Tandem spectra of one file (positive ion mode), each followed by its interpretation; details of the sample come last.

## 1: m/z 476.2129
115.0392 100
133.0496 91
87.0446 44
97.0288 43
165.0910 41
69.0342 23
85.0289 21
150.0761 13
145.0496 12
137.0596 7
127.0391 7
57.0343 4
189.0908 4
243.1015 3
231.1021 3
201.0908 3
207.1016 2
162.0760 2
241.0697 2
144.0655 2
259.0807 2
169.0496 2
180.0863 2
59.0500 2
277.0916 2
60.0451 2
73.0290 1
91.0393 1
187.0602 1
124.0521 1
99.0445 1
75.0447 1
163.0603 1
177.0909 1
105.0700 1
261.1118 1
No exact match. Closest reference: a known compound, CC(C)=CCc1cc(OC2OC(COC3OCC(O)(CO)C3O)C(O)C(O)C2O)ccc1O ([M+NH4]+ 490.2283), shifted by -14.0157 (-CH2). Ion C21H34NO11+, neutral C21H30O11. Likely change: one CH2 fewer (demethylated form or lower homolog). The scaffold is a hypothesis. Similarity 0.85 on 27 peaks. Eluted at 4.8 min.
Annotated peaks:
  277.0916: C11H17O8+ loss of C10H17NO3
  261.1118: C15H17O4+
  243.1015: C15H15O3+
  231.1021: C14H15O3+
  207.1016: C12H15O3+
  189.0908: C12H13O2+
  180.0863: C6H14NO5+
  177.0909: C11H13O2+
  169.0496: C8H9O4+
  165.0910: C10H13O2+
  163.0603: C6H11O5+
  150.0761: C5H12NO4+
  145.0496: C6H9O4+
  133.0496: C5H9O4+
  127.0391: C6H7O3+
  115.0392: C5H7O3+
  97.0288: C5H5O2+
  87.0446: C4H7O2+
  85.0289: C4H5O2+
  75.0447: C3H7O2+
  73.0290: C3H5O2+
  69.0342: C4H5O+
  59.0500: C3H7O+
  57.0343: C3H5O+

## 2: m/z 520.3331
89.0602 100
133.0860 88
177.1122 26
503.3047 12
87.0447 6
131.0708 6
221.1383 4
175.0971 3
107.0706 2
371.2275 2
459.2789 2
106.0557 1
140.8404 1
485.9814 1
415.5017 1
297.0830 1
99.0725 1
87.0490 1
Neutral formula C22H46O12 ([M+NH4]+); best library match undecaethylene glycol, SMILES OCCOCCOCCOCCOCCOCCOCCOCCOCCOCCOCCO. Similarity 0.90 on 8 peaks. Eluted at 4.1 min.
Annotated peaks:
  221.1383: C10H21O5+
  177.1122: C8H17O4+
  175.0971: C8H15O4+
  133.0860: C6H13O3+
  131.0708: C6H11O3+
  89.0602: C4H9O2+
  87.0447: C4H7O2+

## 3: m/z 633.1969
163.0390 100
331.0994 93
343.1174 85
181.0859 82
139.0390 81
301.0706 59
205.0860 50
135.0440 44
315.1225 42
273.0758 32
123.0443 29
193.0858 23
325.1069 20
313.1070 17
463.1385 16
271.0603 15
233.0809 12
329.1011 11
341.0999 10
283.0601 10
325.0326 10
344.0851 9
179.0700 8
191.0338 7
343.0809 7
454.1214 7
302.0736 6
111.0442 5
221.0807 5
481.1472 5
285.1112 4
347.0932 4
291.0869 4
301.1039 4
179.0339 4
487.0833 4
C34H33O12+; most likely C34H32O12 as [M+H]+. No structure assigned. Eluted at 4.4 min.
Annotated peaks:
  463.1385: C26H23O8+ loss of C8H10O4
  343.1174: C19H19O6+
  325.1069: C19H17O5+
  315.1225: C18H19O5+
  313.1070: C18H17O5+
  301.0706: C16H13O6+
  283.0601: C16H11O5+
  273.0758: C15H13O5+
  271.0603: C15H11O5+
  233.0809: C13H13O4+
  221.0807: C12H13O4+
  205.0860: C12H13O3+
  193.0858: C11H13O3+
  191.0338: C10H7O4+
  181.0859: C10H13O3+
  179.0700: C10H11O3+
  163.0390: C9H7O3+
  139.0390: C7H7O3+
  135.0440: C8H7O2+
  123.0443: C7H7O2+
  111.0442: C6H7O2+

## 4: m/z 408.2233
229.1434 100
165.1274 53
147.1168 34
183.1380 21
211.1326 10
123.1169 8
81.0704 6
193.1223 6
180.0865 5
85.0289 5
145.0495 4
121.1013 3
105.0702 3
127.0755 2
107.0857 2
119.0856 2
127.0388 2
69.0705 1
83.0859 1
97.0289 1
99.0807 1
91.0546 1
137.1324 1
C18H34NO9+; most likely C18H30O9 as [M+NH4]+. No structure assigned. Eluted at 5.3 min.
Annotated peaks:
  229.1434: C12H21O4+ loss of C6H13NO5
  211.1326: C12H19O3+ loss of C6H15NO6
  193.1223: C12H17O2+
  183.1380: C11H19O2+
  180.0865: C6H14NO5+
  165.1274: C11H17O+
  147.1168: C11H15+
  145.0495: C6H9O4+
  123.1169: C9H15+
  85.0289: C4H5O2+
  81.0704: C6H9+

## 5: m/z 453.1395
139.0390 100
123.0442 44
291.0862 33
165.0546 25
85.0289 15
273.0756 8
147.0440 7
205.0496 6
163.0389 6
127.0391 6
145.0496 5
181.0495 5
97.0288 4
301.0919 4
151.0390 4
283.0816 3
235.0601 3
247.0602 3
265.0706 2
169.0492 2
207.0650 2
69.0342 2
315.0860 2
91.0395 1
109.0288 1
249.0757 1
C21H25O11+; most likely C21H24O11 as [M+H]+. No structure assigned. Eluted at 3.3 min.
Possible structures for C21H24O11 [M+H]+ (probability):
  Catechin 7-O-glucopyranoside, OCC1OC(Oc2cc(O)c3c(c2)OC(c2ccc(O)c(O)c2)C(O)C3)C(O)C(O)C1O, p=50%
  Catechin-5-O-glucoside, OCC1OC(Oc2cc(O)cc3c2CC(O)C(c2ccc(O)c(O)c2)O3)C(O)C(O)C1O, p=17%
  Catechin 4'-O-glucopyranoside, OCC1OC(Oc2ccc(C3Oc4cc(O)cc(O)c4CC3O)cc2O)C(O)C(O)C1O, p=7%
  Catechin 3'-glucoside, OCC1OC(Oc2cc(C3Oc4cc(O)cc(O)c4CC3O)ccc2O)C(O)C(O)C1O, p=5%
  not listed, p=21%
Annotated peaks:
  291.0862: C15H15O6+ loss of C6H10O5
  273.0756: C15H13O5+ loss of C6H12O6
  205.0496: C11H9O4+
  181.0495: C9H9O4+
  165.0546: C9H9O3+
  163.0389: C9H7O3+
  147.0440: C9H7O2+
  145.0496: C6H9O4+
  139.0390: C7H7O3+
  127.0391: C6H7O3+
  123.0442: C7H7O2+
  97.0288: C5H5O2+
  85.0289: C4H5O2+

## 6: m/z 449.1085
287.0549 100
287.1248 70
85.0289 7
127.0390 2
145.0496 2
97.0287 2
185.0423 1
Ion formula C21H21O11+; adduct and structure open. Eluted at 4.6 min.
Annotated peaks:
  287.0549: C15H11O6+ loss of C6H10O5
  85.0289: C4H5O2+

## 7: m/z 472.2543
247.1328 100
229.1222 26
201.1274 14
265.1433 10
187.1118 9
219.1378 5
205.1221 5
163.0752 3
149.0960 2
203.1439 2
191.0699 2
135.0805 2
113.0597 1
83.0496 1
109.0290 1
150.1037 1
C23H38NO9+; most likely C23H34O9 as [M+NH4]+. No structure assigned. Eluted at 4.6 min.
Annotated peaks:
  265.1433: C15H21O4+
  247.1328: C15H19O3+
  229.1222: C15H17O2+
  219.1378: C14H19O2+
  205.1221: C13H17O2+
  201.1274: C14H17O+
  187.1118: C13H15O+

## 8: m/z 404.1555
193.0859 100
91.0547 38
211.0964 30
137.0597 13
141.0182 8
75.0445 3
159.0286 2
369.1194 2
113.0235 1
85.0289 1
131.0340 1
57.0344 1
C17H26NO10+; most likely C17H22O10 as [M+NH4]+. No structure assigned. Eluted at 4.4 min.
Possible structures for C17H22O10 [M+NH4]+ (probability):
  O=C(Cc1ccccc1)OCC(CO)OC1OC(C(=O)O)C(O)C(O)C1O (in silico), p=7%
  O=C(Cc1ccccc1)OCC(O)COC1OC(C(=O)O)C(O)C(O)C1O (in silico), p=4%
  not listed, p=89%
Annotated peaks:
  211.0964: C11H15O4+ loss of C6H11NO6
  193.0859: C11H13O3+
  141.0182: C6H5O4+
  137.0597: C8H9O2+
  91.0547: C7H7+

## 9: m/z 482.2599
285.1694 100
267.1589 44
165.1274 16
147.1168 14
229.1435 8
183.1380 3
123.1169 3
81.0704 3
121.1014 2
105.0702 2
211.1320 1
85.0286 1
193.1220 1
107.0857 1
C21H40NO11+; most likely C21H36O11 as [M+NH4]+. No structure assigned. Eluted at 5.0 min.
Annotated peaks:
  285.1694: C15H25O5+ loss of C6H15NO6
  229.1435: C12H21O4+
  165.1274: C11H17O+
  147.1168: C11H15+

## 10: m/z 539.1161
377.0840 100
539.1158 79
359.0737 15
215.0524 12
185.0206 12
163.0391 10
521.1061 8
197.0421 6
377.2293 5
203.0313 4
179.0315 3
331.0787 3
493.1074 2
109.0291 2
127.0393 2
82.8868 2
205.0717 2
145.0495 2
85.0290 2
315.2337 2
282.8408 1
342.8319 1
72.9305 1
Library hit: Isochlorogenic acid A; C25H24O12; [M+Na]+; O=C(C=Cc1ccc(O)c(O)c1)OC1CC(O)(C(=O)O)CC(OC(=O)C=Cc2ccc(O)c(O)c2)C1O. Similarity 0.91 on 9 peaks. Eluted at 5.2 min.
Annotated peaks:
  539.1158: precursor
  521.1061: C25H22NaO11+ loss of H2O
  377.0840: C16H18NaO9+ loss of C9H6O3
  359.0737: C16H16NaO8+ loss of C9H8O4
  331.0787: C15H16NaO7+
  215.0524: C7H12NaO6+
  203.0313: C9H8NaO4+
  197.0421: C7H10NaO5+
  185.0206: C9H6NaO3+
  179.0315: C7H8NaO4+
  163.0391: C9H7O3+ caffeoyl acylium

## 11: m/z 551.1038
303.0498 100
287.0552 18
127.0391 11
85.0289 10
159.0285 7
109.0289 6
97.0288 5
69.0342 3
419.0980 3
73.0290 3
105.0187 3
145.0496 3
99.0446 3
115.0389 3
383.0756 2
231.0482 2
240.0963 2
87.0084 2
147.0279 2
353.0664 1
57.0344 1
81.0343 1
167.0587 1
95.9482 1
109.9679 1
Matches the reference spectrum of Quercetin 3-O-malonylglucoside. Formula C24H22O15, ion [M+H]+, structure O=C(O)CC(=O)OCC1OC(Oc2c(-c3ccc(O)c(O)c3)oc3cc(O)cc(O)c3c2=O)C(O)C(O)C1O. Isomers are not excluded. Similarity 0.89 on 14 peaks. Eluted at 4.7 min.
Annotated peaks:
  303.0498: C15H11O7+
  159.0285: C6H7O5+
  145.0496: C6H9O4+
  127.0391: C6H7O3+
  109.0289: C6H5O2+
  105.0187: C3H5O4+
  99.0446: C5H7O2+
  97.0288: C5H5O2+
  87.0084: C3H3O3+
  85.0289: C4H5O2+
  81.0343: C5H5O+
  73.0290: C3H5O2+
  69.0342: C4H5O+

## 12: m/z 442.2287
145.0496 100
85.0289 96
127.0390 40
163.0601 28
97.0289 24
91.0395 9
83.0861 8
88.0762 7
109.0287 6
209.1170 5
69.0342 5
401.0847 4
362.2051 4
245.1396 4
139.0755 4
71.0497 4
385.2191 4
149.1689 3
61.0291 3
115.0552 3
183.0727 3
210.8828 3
C18H36NO11+; most likely C18H32O11 as [M+NH4]+. No structure assigned. Eluted at 3.9 min.
Annotated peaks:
  209.1170: C12H17O3+
  163.0601: C6H11O5+
  145.0496: C6H9O4+
  127.0390: C6H7O3+
  109.0287: C6H5O2+
  97.0289: C5H5O2+
  91.0395: C3H7O3+
  85.0289: C4H5O2+
  83.0861: C6H11+
  69.0342: C4H5O+

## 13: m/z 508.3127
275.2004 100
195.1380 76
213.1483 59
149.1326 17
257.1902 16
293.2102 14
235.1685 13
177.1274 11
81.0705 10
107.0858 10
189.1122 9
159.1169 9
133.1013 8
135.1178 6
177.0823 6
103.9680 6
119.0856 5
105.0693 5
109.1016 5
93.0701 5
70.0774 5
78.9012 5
C24H46NO10+; most likely C24H42O10 as [M+NH4]+. No structure assigned. Eluted at 5.4 min.
Annotated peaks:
  275.2004: C18H27O2+
  257.1902: C18H25O+
  213.1483: C12H21O3+
  195.1380: C12H19O2+
  189.1122: C9H17O4+
  177.1274: C12H17O+
  159.1169: C12H15+
  149.1326: C11H17+
  135.1178: C10H15+
  133.1013: C10H13+
  119.0856: C9H11+
  109.1016: C8H13+
  107.0858: C8H11+
  105.0693: C8H9+
  93.0701: C7H9+
  81.0705: C6H9+

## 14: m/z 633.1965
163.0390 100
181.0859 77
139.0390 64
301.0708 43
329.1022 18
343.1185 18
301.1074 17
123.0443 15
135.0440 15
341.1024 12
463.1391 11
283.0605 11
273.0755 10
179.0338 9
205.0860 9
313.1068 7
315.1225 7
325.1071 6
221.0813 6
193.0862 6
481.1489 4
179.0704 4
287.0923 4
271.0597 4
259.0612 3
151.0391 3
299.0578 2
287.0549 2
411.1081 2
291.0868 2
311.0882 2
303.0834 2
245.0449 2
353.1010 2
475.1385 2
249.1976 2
C34H33O12+; most likely C34H32O12 as [M+H]+. No structure assigned. Eluted at 4.9 min.
Annotated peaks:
  481.1489: C26H25O9+ loss of C8H8O3
  463.1391: C26H23O8+ loss of C8H10O4
  343.1185: C19H19O6+
  341.1024: C19H17O6+
  329.1022: C18H17O6+
  325.1071: C19H17O5+
  315.1225: C18H19O5+
  313.1068: C18H17O5+
  301.1074: C17H17O5+
  301.0708: C16H13O6+
  283.0605: C16H11O5+
  273.0755: C15H13O5+
  221.0813: C12H13O4+
  205.0860: C12H13O3+
  193.0862: C11H13O3+
  181.0859: C10H13O3+
  179.0704: C10H11O3+
  179.0338: C9H7O4+
  163.0390: C9H7O3+
  139.0390: C7H7O3+
  135.0440: C8H7O2+
  123.0443: C7H7O2+

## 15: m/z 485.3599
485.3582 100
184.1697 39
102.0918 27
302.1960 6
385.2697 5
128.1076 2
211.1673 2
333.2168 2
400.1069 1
C26H49N2O6+; most likely C26H48N2O6 as [M+H]+. No structure assigned. Eluted at 1.9 min.
Possible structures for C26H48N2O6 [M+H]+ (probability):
  CC1(C)CC(OC(=O)CCC(=O)OC2CC(C)(C)N(CCO)C(C)(C)C2)CC(C)(C)N1CCO, p=49%
  CCON1C(C)(C)CC(OC(=O)CCC(=O)OC2CC(C)(C)N(OCC)C(C)(C)C2)CC1(C)C, p=5%
  not listed, p=46%
Annotated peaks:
  485.3582: precursor
  385.2697: C20H37N2O5+ loss of C6H12O
  302.1960: C15H28NO5+ loss of C11H21NO
  184.1697: C11H22NO+
  128.1076: C7H14NO+
  102.0918: C5H12NO+

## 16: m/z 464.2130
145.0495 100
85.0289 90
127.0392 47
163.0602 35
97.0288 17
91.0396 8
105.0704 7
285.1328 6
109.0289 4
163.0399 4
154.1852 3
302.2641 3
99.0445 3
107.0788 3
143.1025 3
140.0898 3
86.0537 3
C20H34NO11+; most likely C20H30O11 as [M+NH4]+. No structure assigned. Eluted at 3.9 min.
Possible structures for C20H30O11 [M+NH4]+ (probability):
  OCC1OC(OCC2OC(OCCc3ccccc3)C(O)C(O)C2O)C(O)C(O)C1O, p=13%
  Phenethyl sophoroside, OCC1OC(OC2C(OCCc3ccccc3)OC(CO)C(O)C2O)C(O)C(O)C1O, p=7%
  not listed, p=80%
Annotated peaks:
  163.0602: C6H11O5+
  145.0495: C6H9O4+
  127.0392: C6H7O3+
  109.0289: C6H5O2+
  105.0704: C8H9+
  97.0288: C5H5O2+
  91.0396: C3H7O3+
  85.0289: C4H5O2+

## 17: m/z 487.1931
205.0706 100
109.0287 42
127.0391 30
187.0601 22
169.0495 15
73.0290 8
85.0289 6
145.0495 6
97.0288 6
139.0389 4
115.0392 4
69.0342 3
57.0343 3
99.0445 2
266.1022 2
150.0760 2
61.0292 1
C21H31N2O11+; most likely C21H27NO11 as [M+NH4]+. No structure assigned. Eluted at 4.8 min.
Annotated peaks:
  205.0706: C8H13O6+
  187.0601: C8H11O5+
  169.0495: C8H9O4+
  145.0495: C6H9O4+
  139.0389: C7H7O3+
  127.0391: C6H7O3+
  109.0287: C6H5O2+
  97.0288: C5H5O2+
  85.0289: C4H5O2+
  73.0290: C3H5O2+

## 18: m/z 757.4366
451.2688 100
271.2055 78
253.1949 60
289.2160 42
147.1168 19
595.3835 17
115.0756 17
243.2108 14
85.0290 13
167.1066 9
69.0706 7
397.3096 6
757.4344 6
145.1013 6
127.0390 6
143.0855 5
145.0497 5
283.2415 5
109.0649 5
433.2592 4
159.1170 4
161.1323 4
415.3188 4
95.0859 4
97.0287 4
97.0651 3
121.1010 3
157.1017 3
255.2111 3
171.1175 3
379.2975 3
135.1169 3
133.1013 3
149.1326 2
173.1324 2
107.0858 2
C39H65O14+; most likely C39H64O14 as [M+H]+. No structure assigned. Likely class: Steroids and steroid derivatives. Eluted at 4.8 min.
Annotated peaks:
  757.4344: precursor
  451.2688: C25H39O7+
  433.2592: C25H37O6+
  289.2160: C19H29O2+
  271.2055: C19H27O+
  253.1949: C19H25+
  243.2108: C18H27+
  167.1066: C10H15O2+
  147.1168: C11H15+
  145.1013: C11H13+
  145.0497: C6H9O4+
  143.0855: C11H11+
  127.0390: C6H7O3+
  115.0756: C6H11O2+
  109.0649: C7H9O+
  85.0290: C4H5O2+
  69.0706: C5H9+

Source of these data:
Source: Prunus africana
Mass spectrometer: Orbitrap Fusion
Study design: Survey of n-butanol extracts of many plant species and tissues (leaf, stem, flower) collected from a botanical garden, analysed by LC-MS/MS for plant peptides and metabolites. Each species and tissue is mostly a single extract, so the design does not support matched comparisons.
Material: leaf
Setting: botanical garden, adult live plants
Dataset: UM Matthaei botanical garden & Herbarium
Keywords: Plant peptides
